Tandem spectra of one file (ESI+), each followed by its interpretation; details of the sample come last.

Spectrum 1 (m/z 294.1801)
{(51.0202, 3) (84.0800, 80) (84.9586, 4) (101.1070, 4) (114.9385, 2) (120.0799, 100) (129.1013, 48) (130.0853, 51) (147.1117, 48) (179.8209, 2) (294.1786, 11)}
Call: Ion formula C15H24N3O3+; adduct and structure open. Likely class: Carboxylic acids and derivatives. (p = 1.00). Retention time: 5.2 min.
Fragment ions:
- 294.1786 C15H24N3O3+ precursor
- 147.1117 C6H15N2O2+
- 130.0853 C6H12NO2+
- 129.1013 C6H13N2O+
- 120.0799 C8H10N+
- 101.1070 C5H13N2+
- 84.0800 C5H10N+

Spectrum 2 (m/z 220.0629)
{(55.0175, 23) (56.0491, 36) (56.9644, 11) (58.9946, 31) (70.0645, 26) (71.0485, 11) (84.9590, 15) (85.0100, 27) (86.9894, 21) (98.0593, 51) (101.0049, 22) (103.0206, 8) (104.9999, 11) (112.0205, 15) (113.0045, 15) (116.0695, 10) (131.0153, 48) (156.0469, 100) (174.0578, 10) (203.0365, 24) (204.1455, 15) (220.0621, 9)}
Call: C8H14NO4S+; most likely C8H13NO4S as [M+H]+. No structure assigned. Likely class: Carboxylic acids and derivatives. (p = 0.91). Retention time: 4.5 min.
Chance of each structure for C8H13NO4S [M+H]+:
- O=C(O)CCCC1NC(C(=O)O)CS1 (in silico) 13%
- other 87%
Fragment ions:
- 220.0621 C8H14NO4S+ precursor
- 203.0365 C8H11O4S+
- 174.0578 C7H12NO2S+
- 156.0469 C7H10NOS+
- 131.0153 C5H7O2S+
- 116.0695 C5H10NO2+
- 113.0045 C5H5OS+
- 112.0205 C5H6NS+
- 104.9999 C3H5O2S+
- 103.0206 C4H7OS+
- 101.0049 C4H5OS+
- 98.0593 C5H8NO+
- 86.9894 C3H3OS+
- 85.0100 C4H5S+
- 71.0485 C4H7O+
- 70.0645 C4H8N+
- 58.9946 C2H3S+
- 56.0491 C3H6N+
- 55.0175 C3H3O+

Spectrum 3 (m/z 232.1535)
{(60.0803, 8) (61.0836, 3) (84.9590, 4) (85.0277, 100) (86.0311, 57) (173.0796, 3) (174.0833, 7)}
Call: CAR 4:0, C11H21NO4, [M+H]+ (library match). Compound class: acylcarnitine. Retention time: 5.1 min.
Fragment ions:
- 173.0796 C8H13O4+
- 85.0277 C4H5O2+
- 60.0803 C3H10N+

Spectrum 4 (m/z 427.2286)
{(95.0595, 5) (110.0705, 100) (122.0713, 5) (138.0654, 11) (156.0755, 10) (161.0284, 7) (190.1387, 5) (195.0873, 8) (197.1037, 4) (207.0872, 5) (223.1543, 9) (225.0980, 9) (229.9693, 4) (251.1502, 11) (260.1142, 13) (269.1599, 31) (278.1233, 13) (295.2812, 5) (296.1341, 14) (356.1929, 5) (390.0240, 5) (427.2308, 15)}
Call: C18H31N6O6+; most likely C18H30N6O6 as [M+H]+. No structure assigned. Likely class: Polypeptides. (p = 0.98). Retention time: 4.6 min.
Fragment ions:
- 427.2308 C18H31N6O6+ precursor
- 278.1233 C12H16N5O3+
- 269.1599 C14H23NO4+•
- 260.1142 C14H16N2O3+•
- 251.1502 C14H21NO3+•
- 223.1543 C11H19N4O+
- 156.0755 C6H10N3O2+
- 138.0654 C6H8N3O+
- 110.0705 C5H8N3+
- 95.0595 C5H7N2+

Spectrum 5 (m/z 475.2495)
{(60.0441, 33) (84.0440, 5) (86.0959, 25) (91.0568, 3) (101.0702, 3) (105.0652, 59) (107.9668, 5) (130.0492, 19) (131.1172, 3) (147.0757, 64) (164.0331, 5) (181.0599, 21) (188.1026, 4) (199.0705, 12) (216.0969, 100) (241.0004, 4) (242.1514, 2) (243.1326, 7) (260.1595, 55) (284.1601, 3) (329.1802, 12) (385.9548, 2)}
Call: C19H35N6O8+; most likely C19H34N6O8 as [M+H]+. No structure assigned. Likely class: Polypeptides. (p = 0.99). Retention time: 4.9 min.
Chance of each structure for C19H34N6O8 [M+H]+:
- CC(C)CC(NC(=O)C(CCC(N)=O)NC(=O)C(N)CO)C(=O)NC(CCC(N)=O)C(=O)O (in silico) 15%
- CCC(C)C(NC(=O)C(CCC(N)=O)NC(=O)C(N)CO)C(=O)NC(CCC(N)=O)C(=O)O (in silico) 6%
- other 79%
Fragment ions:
- 329.1802 C14H25N4O5+
- 216.0969 C8H14N3O4+
- 181.0599 C8H9N2O3+
- 164.0331 C8H6NO3+
- 147.0757 C5H11N2O3+
- 130.0492 C5H8NO3+
- 105.0652 C3H9N2O2+
- 86.0959 C5H12N+
- 84.0440 C4H6NO+
- 60.0441 C2H6NO+

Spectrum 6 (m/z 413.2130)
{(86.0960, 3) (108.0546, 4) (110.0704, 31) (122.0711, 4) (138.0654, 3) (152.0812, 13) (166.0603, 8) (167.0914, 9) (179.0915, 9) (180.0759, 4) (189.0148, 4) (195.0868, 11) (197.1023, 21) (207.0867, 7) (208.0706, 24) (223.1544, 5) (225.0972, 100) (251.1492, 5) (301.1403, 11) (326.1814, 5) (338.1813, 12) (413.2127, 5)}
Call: C17H29N6O6+; most likely C17H28N6O6 as [M+H]+. No structure assigned. Likely class: Polypeptides. (p = 0.98). Retention time: 4.4 min.
Chance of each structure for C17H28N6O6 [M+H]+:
- CC(C)CC(NC(=O)C(Cc1cnc[nH]1)NC(=O)C(N)CO)C(=O)NCC(=O)O (in silico) 6%
- CCC(C)C(NC(=O)C(Cc1cnc[nH]1)NC(=O)C(N)CO)C(=O)NCC(=O)O (in silico) 5%
- other 89%
Fragment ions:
- 413.2127 C17H29N6O6+ precursor
- 301.1403 C16H19N3O3+•
- 251.1492 C12H19N4O2+
- 225.0972 C9H13N4O3+
- 223.1544 C11H19N4O+
- 208.0706 C9H10N3O3+
- 207.0867 C9H11N4O2+
- 197.1023 C8H13N4O2+
- 195.0868 C8H11N4O2+
- 179.0915 C8H11N4O+
- 167.0914 C7H11N4O+
- 166.0603 C7H8N3O2+
- 152.0812 C7H10N3O+
- 110.0704 C5H8N3+

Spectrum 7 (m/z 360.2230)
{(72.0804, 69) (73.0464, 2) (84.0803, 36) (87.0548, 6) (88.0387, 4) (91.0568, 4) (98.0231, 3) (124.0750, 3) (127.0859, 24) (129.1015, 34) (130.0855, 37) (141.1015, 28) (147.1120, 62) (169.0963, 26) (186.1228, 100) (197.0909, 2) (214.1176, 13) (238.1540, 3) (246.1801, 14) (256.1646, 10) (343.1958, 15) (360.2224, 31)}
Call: Ion formula C15H30N5O5+; adduct and structure open. Likely class: Polypeptides. May be an in-source fragment. (p = 1.00). Retention time: 5.5 min.
Fragment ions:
- 360.2224 C15H30N5O5+ precursor
- 343.1958 C15H27N4O5+
- 246.1801 C11H24N3O3+
- 214.1176 C9H16N3O3+
- 186.1228 C8H16N3O2+
- 169.0963 C8H13N2O2+
- 147.1120 C6H15N2O2+
- 141.1015 C7H13N2O+
- 130.0855 C6H12NO2+
- 129.1015 C6H13N2O+
- 127.0859 C6H11N2O+
- 87.0548 C3H7N2O+
- 84.0803 C5H10N+
- 72.0804 C4H10N+

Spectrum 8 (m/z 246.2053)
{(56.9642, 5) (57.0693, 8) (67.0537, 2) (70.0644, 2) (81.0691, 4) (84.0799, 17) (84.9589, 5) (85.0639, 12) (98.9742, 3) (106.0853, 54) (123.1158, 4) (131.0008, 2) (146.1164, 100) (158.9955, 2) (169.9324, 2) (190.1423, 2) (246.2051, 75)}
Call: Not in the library, but it fragments like 4-Hydroxy-1-(2-hydroxyethyl)-2,2,6,6-tetramethylpiperidine (CC1(C)CC(O)CC(C)(C)N1CCO) offset by +44.0262 = +C2H4O. So [M+H]+ of C13H27NO3. The scaffold is a hypothesis. Retention time: 4.5 min.
Fragment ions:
- 246.2051 C13H28NO3+ precursor
- 146.1164 C7H16NO2+
- 123.1158 C9H15+
- 106.0853 C4H12NO2+
- 85.0639 C5H9O+
- 84.0799 C5H10N+
- 81.0691 C6H9+
- 67.0537 C5H7+
- 57.0693 C4H9+

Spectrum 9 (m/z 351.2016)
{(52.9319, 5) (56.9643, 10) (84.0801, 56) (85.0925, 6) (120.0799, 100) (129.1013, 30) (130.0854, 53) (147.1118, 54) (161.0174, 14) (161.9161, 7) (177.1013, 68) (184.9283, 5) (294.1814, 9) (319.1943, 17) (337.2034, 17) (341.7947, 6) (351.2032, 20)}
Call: C17H27N4O4+; most likely C17H26N4O4 as [M+H]+. No structure assigned. (p = 0.99). Retention time: 4.4 min.
Chance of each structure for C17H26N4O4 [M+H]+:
- glycylphenylalanyllysine, NCCCCC(NC(=O)C(Cc1ccccc1)NC(=O)CN)C(=O)O 56%
- other 44%
Fragment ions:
- 351.2032 C17H27N4O4+ precursor
- 177.1013 C10H13N2O+
- 147.1118 C6H15N2O2+
- 130.0854 C6H12NO2+
- 129.1013 C6H13N2O+
- 120.0799 C8H10N+
- 84.0801 C5H10N+

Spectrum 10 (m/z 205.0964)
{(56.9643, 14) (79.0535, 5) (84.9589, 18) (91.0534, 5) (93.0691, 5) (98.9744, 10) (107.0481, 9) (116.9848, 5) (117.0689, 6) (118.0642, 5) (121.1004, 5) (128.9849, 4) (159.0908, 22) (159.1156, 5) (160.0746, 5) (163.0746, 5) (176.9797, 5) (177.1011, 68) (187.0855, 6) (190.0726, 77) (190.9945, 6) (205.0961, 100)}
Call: C11H13N2O2+; most likely C11H12N2O2 as [M+H]+. No structure assigned. (p = 0.94). Retention time: 5.1 min.
Fragment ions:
- 205.0961 C11H13N2O2+ precursor
- 190.0726 C10H10N2O2+•
- 187.0855 C11H11N2O+
- 177.1011 C10H13N2O+
- 163.0746 C10H11O2+
- 160.0746 C10H10NO+
- 159.0908 C10H11N2+
- 121.1004 C9H13+
- 118.0642 C8H8N+
- 117.0689 C9H9+
- 107.0481 C7H7O+
- 93.0691 C7H9+
- 91.0534 C7H7+
- 79.0535 C6H7+

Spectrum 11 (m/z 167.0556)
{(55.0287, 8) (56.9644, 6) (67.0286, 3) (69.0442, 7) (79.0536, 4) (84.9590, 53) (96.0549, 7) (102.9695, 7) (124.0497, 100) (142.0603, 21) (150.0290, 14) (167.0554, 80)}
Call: Ion formula C6H7N4O2+; adduct and structure open. Likely class: Imidazopyrimidines. (p = 1.00). Retention time: 4.6 min.
Fragment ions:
- 167.0554 C6H7N4O2+ precursor
- 150.0290 C6H4N3O2+
- 124.0497 C5H6N3O+
- 96.0549 C4H6N3+
- 69.0442 C3H5N2+
- 55.0287 C2H3N2+

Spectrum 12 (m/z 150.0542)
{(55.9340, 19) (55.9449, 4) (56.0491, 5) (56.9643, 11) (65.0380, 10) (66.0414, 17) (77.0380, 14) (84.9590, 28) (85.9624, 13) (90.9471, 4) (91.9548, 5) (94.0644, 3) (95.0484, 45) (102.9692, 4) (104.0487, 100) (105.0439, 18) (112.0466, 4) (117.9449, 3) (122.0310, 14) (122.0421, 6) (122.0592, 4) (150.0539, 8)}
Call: Ion formula C8H8NO2+; adduct and structure open. (p = 0.94). Retention time: 4.6 min.
Fragment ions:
- 150.0539 C8H8NO2+ precursor
- 104.0487 C7H6N+
- 95.0484 C6H7O+
- 77.0380 C6H5+
- 65.0380 C5H5+

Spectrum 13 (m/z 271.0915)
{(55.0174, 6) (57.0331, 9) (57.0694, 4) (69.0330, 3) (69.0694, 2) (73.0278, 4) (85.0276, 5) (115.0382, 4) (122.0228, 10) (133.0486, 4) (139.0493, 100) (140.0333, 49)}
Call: C11H15N2O6+; most likely C11H14N2O6 as [M+H]+. No structure assigned. (p = 0.86). Retention time: 4.6 min.
Chance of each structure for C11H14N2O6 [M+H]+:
- 1 Beta-ribofuranosylpyridin-4-one 3-carboxamide, NC(=O)c1cn(C2OC(CO)C(O)C2O)ccc1=O 9%
- NC(=O)c1cccn(C2OC(CO)C(O)C2O)c1=O 6%
- other 85%
Fragment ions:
- 140.0333 C6H6NO3+
- 139.0493 C6H7N2O2+
- 133.0486 C5H9O4+
- 122.0228 C6H4NO2+
- 85.0276 C4H5O2+
- 73.0278 C3H5O2+
- 57.0694 C4H9+
- 57.0331 C3H5O+
- 55.0174 C3H3O+

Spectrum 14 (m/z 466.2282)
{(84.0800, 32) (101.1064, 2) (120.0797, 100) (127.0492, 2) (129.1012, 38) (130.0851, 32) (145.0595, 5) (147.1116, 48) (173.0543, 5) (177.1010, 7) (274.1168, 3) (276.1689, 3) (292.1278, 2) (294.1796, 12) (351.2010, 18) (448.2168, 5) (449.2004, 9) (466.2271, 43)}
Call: C21H32N5O7+; most likely C21H31N5O7 as [M+H]+. No structure assigned. (p = 1.00). Retention time: 5.2 min.
Chance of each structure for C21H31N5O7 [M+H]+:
- NCCCCC(NC(=O)C(Cc1ccccc1)NC(=O)CNC(=O)C(N)CC(=O)O)C(=O)O (in silico) 22%
- other 78%
Fragment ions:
- 466.2271 C21H32N5O7+ precursor
- 449.2004 C21H29N4O7+
- 448.2168 C21H30N5O6+
- 351.2010 C17H27N4O4+
- 294.1796 C15H24N3O3+
- 177.1010 C10H13N2O+
- 173.0543 C6H9N2O4+
- 147.1116 C6H15N2O2+
- 145.0595 C5H9N2O3+
- 130.0851 C6H12NO2+
- 129.1012 C6H13N2O+
- 120.0797 C8H10N+
- 84.0800 C5H10N+

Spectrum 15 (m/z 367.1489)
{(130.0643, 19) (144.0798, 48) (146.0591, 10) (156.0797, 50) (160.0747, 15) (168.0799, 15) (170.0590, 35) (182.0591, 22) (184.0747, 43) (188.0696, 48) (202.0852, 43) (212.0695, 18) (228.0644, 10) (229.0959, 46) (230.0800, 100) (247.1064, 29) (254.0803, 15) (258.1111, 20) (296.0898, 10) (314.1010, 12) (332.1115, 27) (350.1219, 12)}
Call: Formula only (level 4): C17H22N2O7, [M+H]+. Retention time: 4.7 min.
Fragment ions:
- 350.1219 C17H20NO7+
- 332.1115 C17H18NO6+
- 314.1010 C17H16NO5+
- 296.0898 C17H14NO4+
- 258.1111 C15H16NO3+
- 247.1064 C13H15N2O3+
- 230.0800 C13H12NO3+
- 229.0959 C13H13N2O2+
- 202.0852 C12H12NO2+
- 188.0696 C11H10NO2+
- 184.0747 C12H10NO+
- 182.0591 C12H8NO+
- 170.0590 C11H8NO+
- 168.0799 C12H10N+
- 160.0747 C10H10NO+
- 156.0797 C11H10N+
- 146.0591 C9H8NO+
- 144.0798 C10H10N+
- 130.0643 C9H8N+

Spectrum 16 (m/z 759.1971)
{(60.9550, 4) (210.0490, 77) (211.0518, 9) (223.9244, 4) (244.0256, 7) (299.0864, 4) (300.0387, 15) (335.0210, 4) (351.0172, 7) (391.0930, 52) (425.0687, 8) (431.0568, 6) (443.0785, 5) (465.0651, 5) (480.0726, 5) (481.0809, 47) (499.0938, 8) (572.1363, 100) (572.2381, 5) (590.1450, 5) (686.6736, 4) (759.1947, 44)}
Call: Precursor ion composition C23H44N4O20PS+; no structure assigned. Retention time: 5.0 min.

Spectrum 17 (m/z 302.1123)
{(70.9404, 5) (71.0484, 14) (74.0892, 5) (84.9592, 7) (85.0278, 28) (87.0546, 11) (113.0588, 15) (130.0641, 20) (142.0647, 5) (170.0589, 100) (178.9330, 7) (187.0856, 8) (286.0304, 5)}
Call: Ion formula probably C15H16N3O4+. (p = 0.77). Retention time: 5.2 min.
Fragment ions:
- 187.0856 C11H11N2O+
- 170.0589 C11H8NO+
- 142.0647 C10H8N+
- 130.0641 C9H8N+
- 113.0588 C6H9O2+
- 87.0546 C3H7N2O+
- 85.0278 C4H5O2+
- 71.0484 C4H7O+

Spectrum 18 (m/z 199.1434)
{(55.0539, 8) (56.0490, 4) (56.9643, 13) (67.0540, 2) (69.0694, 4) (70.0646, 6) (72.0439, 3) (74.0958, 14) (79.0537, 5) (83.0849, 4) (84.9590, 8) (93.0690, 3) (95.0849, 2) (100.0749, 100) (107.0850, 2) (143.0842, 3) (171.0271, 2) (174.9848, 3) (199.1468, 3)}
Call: Ion formula C10H19N2O2+; adduct and structure open. (p = 0.99). Retention time: 5.1 min.
Fragment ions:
- 100.0749 C5H10NO+
- 79.0537 C6H7+
- 74.0958 C4H12N+
- 70.0646 C4H8N+
- 69.0694 C5H9+
- 56.0490 C3H6N+
- 55.0539 C4H7+

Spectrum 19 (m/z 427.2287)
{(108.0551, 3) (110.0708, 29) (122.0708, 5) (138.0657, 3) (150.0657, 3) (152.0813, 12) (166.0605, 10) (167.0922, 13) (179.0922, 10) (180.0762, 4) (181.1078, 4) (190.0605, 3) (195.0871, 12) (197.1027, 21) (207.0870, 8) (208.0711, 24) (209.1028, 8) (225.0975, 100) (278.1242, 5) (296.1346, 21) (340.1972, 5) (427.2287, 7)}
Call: C18H31N6O6+; most likely C18H30N6O6 as [M+H]+. No structure assigned. Likely class: Polypeptides. (p = 1.00). Retention time: 5.1 min.
Chance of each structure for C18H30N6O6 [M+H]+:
- CC(C)CC(NC(=O)C(C)NC(=O)C(Cc1cnc[nH]1)NC(=O)C(N)CO)C(=O)O (in silico) 9%
- CCC(C)C(NC(=O)C(C)NC(=O)C(Cc1cnc[nH]1)NC(=O)C(N)CO)C(=O)O (in silico) 3%
- other 88%
Fragment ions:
- 427.2287 C18H31N6O6+ precursor
- 296.1346 C14H20N2O5+•
- 225.0975 C11H15NO4+•
- 208.0711 C11H12O4+•
- 197.1027 C8H13N4O2+
- 195.0871 C8H11N4O2+
- 181.1078 C8H13N4O+
- 180.0762 C8H10N3O2+
- 179.0922 C8H11N4O+
- 167.0922 C7H11N4O+
- 166.0605 C7H8N3O2+
- 152.0813 C7H10N3O+
- 122.0708 C6H8N3+
- 110.0708 C5H8N3+

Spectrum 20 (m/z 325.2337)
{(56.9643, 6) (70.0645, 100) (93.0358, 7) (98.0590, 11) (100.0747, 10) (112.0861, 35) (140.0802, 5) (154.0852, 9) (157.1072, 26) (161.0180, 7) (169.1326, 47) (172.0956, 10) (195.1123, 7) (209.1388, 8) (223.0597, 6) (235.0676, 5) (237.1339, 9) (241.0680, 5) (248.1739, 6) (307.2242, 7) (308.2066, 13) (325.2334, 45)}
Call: C15H29N6O2+; most likely C15H28N6O2 as [M+H]+. No structure assigned. Likely class: Carboxylic acids and derivatives. (p = 0.95). Retention time: 4.4 min.
Chance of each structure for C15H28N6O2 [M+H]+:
- NC(N)=NCCCC(N)C(=O)N1CCCC1C(=O)N1CCCC1 (in silico) 14%
- other 86%
Fragment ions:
- 325.2334 C15H29N6O2+ precursor
- 308.2066 C15H26N5O2+
- 248.1739 C14H22N3O+
- 209.1388 C10H17N4O+
- 169.1326 C9H17N2O+
- 157.1072 C6H13N4O+
- 154.0852 C8H12NO2+
- 140.0802 C6H10N3O+
- 112.0861 C5H10N3+
- 100.0747 C5H10NO+
- 98.0590 C5H8NO+
- 70.0645 C4H8N+

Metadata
Sample origin: Homo sapiens
Instrument: Orbitrap Fusion Lumos
Preparation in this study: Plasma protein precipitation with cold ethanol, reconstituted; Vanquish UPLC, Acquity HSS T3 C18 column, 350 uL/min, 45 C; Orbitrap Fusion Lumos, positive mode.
Material: plasma (NIST RM 8231 suite)
Extract: cold ethanol protein precipitation
Method: C18 HSS T3, positive mode
Group: suite 3 material B
Data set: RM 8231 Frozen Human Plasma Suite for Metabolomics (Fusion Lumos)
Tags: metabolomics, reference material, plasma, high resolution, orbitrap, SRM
